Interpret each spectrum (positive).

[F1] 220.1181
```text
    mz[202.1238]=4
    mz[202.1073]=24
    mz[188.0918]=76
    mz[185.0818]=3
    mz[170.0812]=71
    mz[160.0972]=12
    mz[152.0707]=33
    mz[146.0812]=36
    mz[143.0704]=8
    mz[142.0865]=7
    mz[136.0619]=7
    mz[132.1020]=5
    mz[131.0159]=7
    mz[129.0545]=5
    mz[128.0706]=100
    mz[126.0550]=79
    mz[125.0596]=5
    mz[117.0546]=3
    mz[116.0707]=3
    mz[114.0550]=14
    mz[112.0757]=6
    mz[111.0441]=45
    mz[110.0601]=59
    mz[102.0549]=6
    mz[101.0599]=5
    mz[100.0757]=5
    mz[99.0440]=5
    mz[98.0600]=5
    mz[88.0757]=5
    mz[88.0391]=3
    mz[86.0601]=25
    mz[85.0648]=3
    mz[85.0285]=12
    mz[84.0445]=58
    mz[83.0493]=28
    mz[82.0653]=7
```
Likely formula C9H17NO5 ([M+H]+, ion C9H18NO5+). It comes off at 71 s.
Peaks:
82.0653 C5H8N+
83.0493 C5H7O+
84.0445 C4H6NO+
85.0285 C4H5O2+
86.0601 C4H8NO+
88.0757 C4H10NO+
98.0600 C5H8NO+
99.0440 C5H7O2+
100.0757 C5H10NO+
101.0599 C5H9O2+
102.0549 C4H8NO2+
110.0601 C6H8NO+
111.0441 C6H7O2+
112.0757 C6H10NO+
114.0550 C5H8NO2+
125.0596 C7H9O2+ (C2H9NO3 lost)
126.0550 C6H8NO2+ (C3H10O3 lost)
128.0706 C6H10NO2+ (C3H8O3 lost)
129.0545 C6H9O3+ (C3H9NO2 lost)
132.1020 C6H14NO2+ (C3H4O3 lost)
142.0865 C7H12NO2+ (C2H6O3 lost)
143.0704 C7H11O3+ (C2H7NO2 lost)
146.0812 C6H12NO3+ (C3H6O2 lost)
152.0707 C8H10NO2+ (CH8O3 lost)
160.0972 C7H14NO3+ (C2H4O2 lost)
170.0812 C8H12NO3+ (CH6O2 lost)
188.0918 C8H14NO4+ (CH4O lost)
202.1073 C9H16NO4+ (H2O lost)

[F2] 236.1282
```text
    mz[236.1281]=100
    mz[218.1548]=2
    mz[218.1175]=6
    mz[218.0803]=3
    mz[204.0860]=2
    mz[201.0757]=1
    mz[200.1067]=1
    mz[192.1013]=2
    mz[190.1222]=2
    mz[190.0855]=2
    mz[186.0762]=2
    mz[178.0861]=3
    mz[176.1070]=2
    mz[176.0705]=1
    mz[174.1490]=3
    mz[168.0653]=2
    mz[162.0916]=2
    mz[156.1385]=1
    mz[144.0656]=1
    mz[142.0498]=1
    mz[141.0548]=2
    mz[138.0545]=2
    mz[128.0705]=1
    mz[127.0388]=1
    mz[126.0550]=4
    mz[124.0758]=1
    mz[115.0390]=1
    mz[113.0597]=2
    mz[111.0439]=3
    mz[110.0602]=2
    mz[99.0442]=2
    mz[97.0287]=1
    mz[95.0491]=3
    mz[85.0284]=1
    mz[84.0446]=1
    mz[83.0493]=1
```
The ion is C13H18NO3+. It comes off at 71 s.
Peaks:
83.0493 C5H7O+
84.0446 C4H6NO+
85.0284 C4H5O2+
95.0491 C6H7O+
97.0287 C5H5O2+
99.0442 C5H7O2+
110.0602 C6H8NO+
111.0439 C6H7O2+
113.0597 C6H9O2+
115.0390 C5H7O3+
124.0758 C7H10NO+
126.0550 C6H8NO2+
127.0388 C6H7O3+
128.0705 C6H10NO2+
138.0545 C7H8NO2+ (C6H10O lost)
141.0548 C7H9O3+ (C6H9N lost)
142.0498 C6H8NO3+ (C7H10 lost)
144.0656 C6H10NO3+ (C7H8 lost)
162.0916 C10H12NO+ (C3H6O2 lost)
168.0653 C8H10NO3+ (C5H8 lost)
176.0705 C10H10NO2+ (C3H8O lost)
176.1070 C11H14NO+ (C2H4O2 lost)
178.0861 C10H12NO2+ (C3H6O lost)
190.0855 C11H12NO2+ (C2H6O lost)
190.1222 C12H16NO+ (CH2O2 lost)
192.1013 C11H14NO2+ (C2H4O lost)
200.1067 C13H14NO+ (2 H2O lost)
218.1175 C13H16NO2+ (H2O lost)
236.1281 C13H18NO3+ (precursor)

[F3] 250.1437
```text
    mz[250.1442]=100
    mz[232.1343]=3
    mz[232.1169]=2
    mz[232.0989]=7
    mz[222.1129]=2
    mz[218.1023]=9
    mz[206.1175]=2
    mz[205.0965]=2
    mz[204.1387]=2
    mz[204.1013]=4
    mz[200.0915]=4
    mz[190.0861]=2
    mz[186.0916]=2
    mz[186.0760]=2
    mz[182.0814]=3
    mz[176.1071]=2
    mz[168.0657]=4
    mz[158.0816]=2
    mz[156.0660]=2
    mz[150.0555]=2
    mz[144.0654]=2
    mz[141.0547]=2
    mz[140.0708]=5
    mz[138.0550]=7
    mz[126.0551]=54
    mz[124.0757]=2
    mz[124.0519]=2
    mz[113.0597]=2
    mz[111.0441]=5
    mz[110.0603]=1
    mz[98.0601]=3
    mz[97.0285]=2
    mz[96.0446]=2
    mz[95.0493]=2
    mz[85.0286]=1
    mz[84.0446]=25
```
The ion is C14H20NO3+. It comes off at 72 s.
Peaks:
84.0446 C4H6NO+
98.0601 C5H8NO+
111.0441 C6H7O2+
126.0551 C6H8NO2+
138.0550 C7H8NO2+
140.0708 C7H10NO2+
141.0547 C7H9O3+
156.0660 C7H10NO3+ (C7H10 lost)
158.0816 C7H12NO3+ (C7H8 lost)
168.0657 C8H10NO3+ (C6H10 lost)
182.0814 C9H12NO3+ (C5H8 lost)
204.1013 C12H14NO2+ (C2H6O lost)
232.1343 C14H18NO2+ (H2O lost)
250.1442 C14H20NO3+ (precursor)

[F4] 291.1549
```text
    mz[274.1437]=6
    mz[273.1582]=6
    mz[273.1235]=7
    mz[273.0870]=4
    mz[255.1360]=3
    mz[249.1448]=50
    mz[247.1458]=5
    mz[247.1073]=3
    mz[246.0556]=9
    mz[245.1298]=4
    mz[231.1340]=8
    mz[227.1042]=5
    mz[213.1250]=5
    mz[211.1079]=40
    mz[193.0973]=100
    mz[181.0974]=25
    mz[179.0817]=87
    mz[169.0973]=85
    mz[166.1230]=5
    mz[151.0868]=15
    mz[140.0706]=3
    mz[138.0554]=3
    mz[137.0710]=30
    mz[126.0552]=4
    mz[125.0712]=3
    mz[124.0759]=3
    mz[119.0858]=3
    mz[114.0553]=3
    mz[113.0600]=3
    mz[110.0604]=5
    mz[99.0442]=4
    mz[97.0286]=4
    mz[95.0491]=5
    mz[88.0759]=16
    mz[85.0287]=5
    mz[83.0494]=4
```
Likely formula C12H22N2O6 ([M+H]+, ion C12H23N2O6+). It comes off at 73 s.
Peaks:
85.0287 C4H5O2+
88.0759 C4H10NO+
95.0491 C6H7O+
99.0442 C5H7O2+
110.0604 C6H8NO+
126.0552 C6H8NO2+
137.0710 C7H9N2O+
151.0868 C8H11N2O+
166.1230 C10H16NO+
169.0973 C8H13N2O2+
179.0817 C9H11N2O2+
181.0974 C9H13N2O2+
193.0973 C10H13N2O2+ (C2H10O4 lost)
211.1079 C10H15N2O3+ (C2H8O3 lost)
231.1340 C10H19N2O4+ (C2H4O2 lost)
249.1448 C10H21N2O5+ (C2H2O lost)

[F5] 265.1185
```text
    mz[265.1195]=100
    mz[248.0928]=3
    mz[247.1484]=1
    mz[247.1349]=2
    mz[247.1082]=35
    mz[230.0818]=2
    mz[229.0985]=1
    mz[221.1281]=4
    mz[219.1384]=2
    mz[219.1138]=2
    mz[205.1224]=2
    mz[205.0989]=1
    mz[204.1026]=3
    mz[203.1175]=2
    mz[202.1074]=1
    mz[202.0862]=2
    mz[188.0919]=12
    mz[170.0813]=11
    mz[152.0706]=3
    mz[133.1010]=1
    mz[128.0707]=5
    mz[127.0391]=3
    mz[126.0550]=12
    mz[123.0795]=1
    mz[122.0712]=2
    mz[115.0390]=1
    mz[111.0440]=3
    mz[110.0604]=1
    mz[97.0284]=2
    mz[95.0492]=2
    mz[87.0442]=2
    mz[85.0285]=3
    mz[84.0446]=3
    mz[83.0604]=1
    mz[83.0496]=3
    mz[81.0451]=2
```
The ion is C13H17N2O4+. It comes off at 74 s.
Peaks:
81.0451 C4H5N2+
83.0496 C5H7O+
84.0446 C4H6NO+
85.0285 C4H5O2+
87.0442 C4H7O2+
95.0492 C6H7O+
97.0284 C5H5O2+
110.0604 C6H8NO+
111.0440 C6H7O2+
126.0550 C6H8NO2+
127.0391 C6H7O3+
128.0707 C6H10NO2+
152.0706 C8H10NO2+
170.0813 C8H12NO3+ (C5H5NO lost)
188.0919 C8H14NO4+ (C5H3N lost)
202.0862 C12H12NO2+ (CH5NO2 lost)
203.1175 C12H15N2O+ (CH2O3 lost)
204.1026 C12H14NO2+ (CH3NO2 lost)
219.1138 C12H15N2O2+ (CH2O2 lost)
221.1281 C12H17N2O2+ (CO2 lost)
230.0818 C13H12NO3+ (H2O + NH3 lost)
247.1082 C13H15N2O3+ (H2O lost)
248.0928 C13H14NO4+ (NH3 lost)
265.1195 C13H17N2O4+ (precursor)

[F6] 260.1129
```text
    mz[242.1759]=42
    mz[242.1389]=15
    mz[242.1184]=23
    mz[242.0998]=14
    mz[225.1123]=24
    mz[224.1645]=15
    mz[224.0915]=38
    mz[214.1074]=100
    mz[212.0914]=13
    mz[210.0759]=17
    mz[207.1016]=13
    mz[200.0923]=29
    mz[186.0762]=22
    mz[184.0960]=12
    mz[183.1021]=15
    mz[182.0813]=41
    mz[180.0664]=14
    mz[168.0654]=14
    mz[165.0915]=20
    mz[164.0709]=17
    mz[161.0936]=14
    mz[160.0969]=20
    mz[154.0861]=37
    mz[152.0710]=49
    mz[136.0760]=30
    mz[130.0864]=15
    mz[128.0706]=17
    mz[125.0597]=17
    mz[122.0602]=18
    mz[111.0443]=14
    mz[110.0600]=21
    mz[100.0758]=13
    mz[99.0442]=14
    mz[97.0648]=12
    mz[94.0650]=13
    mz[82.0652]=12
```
Likely formula C11H17NO6 ([M+H]+, ion C11H18NO6+). It comes off at 74 s.
Peaks:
82.0652 C5H8N+
94.0650 C6H8N+
97.0648 C6H9O+
99.0442 C5H7O2+
100.0758 C5H10NO+
110.0600 C6H8NO+
111.0443 C6H7O2+
122.0602 C7H8NO+
125.0597 C7H9O2+
128.0706 C6H10NO2+
130.0864 C6H12NO2+
136.0760 C8H10NO+
152.0710 C8H10NO2+
154.0861 C8H12NO2+
160.0969 C7H14NO3+
164.0709 C9H10NO2+ (C2H8O4 lost)
165.0915 C10H13O2+ (CH5NO4 lost)
168.0654 C8H10NO3+ (C3H8O3 lost)
180.0664 C9H10NO3+ (C2H8O3 lost)
182.0813 C9H12NO3+ (C2H6O3 lost)
183.1021 C10H15O3+ (CH3NO3 lost)
184.0960 C9H14NO3+ (C2H4O3 lost)
186.0762 C8H12NO4+ (C3H6O2 lost)
200.0923 C9H14NO4+ (C2H4O2 lost)
210.0759 C10H12NO4+ (CH6O2 lost)
212.0914 C10H14NO4+ (CH4O2 lost)
214.1074 C10H16NO4+ (CH2O2 lost)
224.0915 C11H14NO4+ (2 H2O lost)

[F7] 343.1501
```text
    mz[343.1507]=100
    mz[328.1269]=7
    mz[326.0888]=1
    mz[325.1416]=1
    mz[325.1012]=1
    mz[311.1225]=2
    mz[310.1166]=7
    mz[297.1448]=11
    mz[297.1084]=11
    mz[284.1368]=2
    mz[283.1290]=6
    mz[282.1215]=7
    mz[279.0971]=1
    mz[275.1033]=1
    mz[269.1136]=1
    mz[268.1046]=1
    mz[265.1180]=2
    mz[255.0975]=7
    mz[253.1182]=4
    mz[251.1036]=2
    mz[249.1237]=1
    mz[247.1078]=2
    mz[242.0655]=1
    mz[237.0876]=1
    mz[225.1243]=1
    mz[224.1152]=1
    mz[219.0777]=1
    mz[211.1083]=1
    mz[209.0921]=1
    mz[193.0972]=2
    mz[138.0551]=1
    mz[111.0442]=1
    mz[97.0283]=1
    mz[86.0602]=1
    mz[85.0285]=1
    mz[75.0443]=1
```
Likely formula C15H22N2O7 ([M+H]+, ion C15H23N2O7+). Class: Carboxylic acids and derivatives. It comes off at 76 s.
Peaks:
75.0443 C3H7O2+
85.0285 C4H5O2+
86.0602 C4H8NO+
97.0283 C5H5O2+
111.0442 C6H7O2+
138.0551 C7H8NO2+
193.0972 C10H13N2O2+
209.0921 C10H13N2O3+
211.1083 C10H15N2O3+
225.1243 C11H17N2O3+
237.0876 C11H13N2O4+
242.0655 C10H12NO6+
247.1078 C13H15N2O3+ (C2H8O4 lost)
249.1237 C13H17N2O3+ (C2H6O4 lost)
251.1036 C12H15N2O4+ (C3H8O3 lost)
253.1182 C12H17N2O4+ (C3H6O3 lost)
255.0975 C11H15N2O5+ (C4H8O2 lost)
265.1180 C13H17N2O4+ (C2H6O3 lost)
269.1136 C12H17N2O5+ (C3H6O2 lost)
275.1033 C14H15N2O4+ (CH8O3 lost)
279.0971 C13H15N2O5+ (C2H8O2 lost)
282.1215 C13H18N2O5+•
283.1290 C13H19N2O5+ (C2H4O2 lost)
284.1368 C13H20N2O5+•
297.1084 C13H17N2O6+ (C2H6O lost)
297.1448 C14H21N2O5+ (CH2O2 lost)
310.1166 C14H18N2O6+•
328.1269 C14H20N2O7+•
343.1507 C15H23N2O7+ (precursor)

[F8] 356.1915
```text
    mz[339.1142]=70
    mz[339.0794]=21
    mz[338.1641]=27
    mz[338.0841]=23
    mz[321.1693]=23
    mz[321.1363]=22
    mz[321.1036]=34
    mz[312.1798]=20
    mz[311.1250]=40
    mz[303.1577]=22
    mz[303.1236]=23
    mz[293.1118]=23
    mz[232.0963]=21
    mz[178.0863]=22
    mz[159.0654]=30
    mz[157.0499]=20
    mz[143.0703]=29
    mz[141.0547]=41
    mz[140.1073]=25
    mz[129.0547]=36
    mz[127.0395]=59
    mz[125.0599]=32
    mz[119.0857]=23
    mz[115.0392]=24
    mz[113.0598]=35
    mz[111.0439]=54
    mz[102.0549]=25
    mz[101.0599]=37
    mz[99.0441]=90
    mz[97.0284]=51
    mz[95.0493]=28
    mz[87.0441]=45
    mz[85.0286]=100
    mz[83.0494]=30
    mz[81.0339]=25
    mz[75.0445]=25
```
The ion is C14H30NO9+. It comes off at 79 s.
Peaks:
75.0445 C3H7O2+
81.0339 C5H5O+
83.0494 C5H7O+
85.0286 C4H5O2+
87.0441 C4H7O2+
95.0493 C6H7O+
97.0284 C5H5O2+
99.0441 C5H7O2+
101.0599 C5H9O2+
111.0439 C6H7O2+
113.0598 C6H9O2+
115.0392 C5H7O3+
119.0857 C9H11+
125.0599 C7H9O2+
127.0395 C6H7O3+
129.0547 C6H9O3+
141.0547 C7H9O3+
143.0703 C7H11O3+
157.0499 C7H9O4+
159.0654 C7H11O4+
178.0863 C10H12NO2+

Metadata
Mass spectrometer: Q Exactive
Study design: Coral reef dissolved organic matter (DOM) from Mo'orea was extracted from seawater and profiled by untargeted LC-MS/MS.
This injection: run type: standard; method: Q Exactive LC-MS/MS, PPL extract
Data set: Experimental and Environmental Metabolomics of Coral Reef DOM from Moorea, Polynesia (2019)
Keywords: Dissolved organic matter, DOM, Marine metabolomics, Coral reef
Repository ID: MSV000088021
